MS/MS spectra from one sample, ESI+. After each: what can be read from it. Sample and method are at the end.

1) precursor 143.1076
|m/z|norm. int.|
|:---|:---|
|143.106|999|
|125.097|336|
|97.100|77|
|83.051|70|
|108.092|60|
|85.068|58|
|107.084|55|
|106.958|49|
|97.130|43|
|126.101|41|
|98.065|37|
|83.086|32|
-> Ion C8H15O2+, likely [M+H]+ of C8H14O2; structure open. Eluted at 1.4 min.
Peak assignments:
143.106 C8H15O2+ (precursor)
125.097 C8H13O+
107.084 C8H11+
97.100 C7H13+
83.086 C6H11+
Ranked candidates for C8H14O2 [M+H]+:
CCCC1CCCC(=O)O1: 0.24
gamma-Octanolactone, CCCCC1CCC(=O)O1: 0.12
not listed: 0.64

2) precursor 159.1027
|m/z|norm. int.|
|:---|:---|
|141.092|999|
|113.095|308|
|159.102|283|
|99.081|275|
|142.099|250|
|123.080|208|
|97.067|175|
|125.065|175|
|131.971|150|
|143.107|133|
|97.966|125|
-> Ion C8H15O3+, likely [M+H]+ of C8H14O3; structure open. Eluted at 1.7 min.
Peak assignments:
159.102 C8H15O3+ (precursor)
141.092 C8H13O2+
123.080 C8H11O+
113.095 C7H13O+
99.081 C6H11O+
Ranked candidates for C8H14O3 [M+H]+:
hex-3-en-1-yl methyl carbonate, CCC=CCCOC(=O)OC: 0.08
3-hydroxy-4-(2-methylpropyl)oxolan-2-one, CC(C)CC1COC(=O)C1O: 0.05
5-Oxooctanoic acid, CCCC(=O)CCCC(=O)O: 0.04
not listed: 0.83

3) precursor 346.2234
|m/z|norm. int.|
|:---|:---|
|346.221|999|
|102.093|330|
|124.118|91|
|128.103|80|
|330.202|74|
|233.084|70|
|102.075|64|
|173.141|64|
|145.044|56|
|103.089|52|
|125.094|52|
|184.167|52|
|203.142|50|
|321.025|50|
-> Unassigned. Eluted at 1.9 min.

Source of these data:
Organism or sample type: Homo sapiens
Instrument: maXis
Run details: clinical group: healthy; material: skin swab, armpit; time: Week 11; method: reverse phase C18, positive ESI, Maxis Impact II
Dataset: Lululemon clothes study
MassIVE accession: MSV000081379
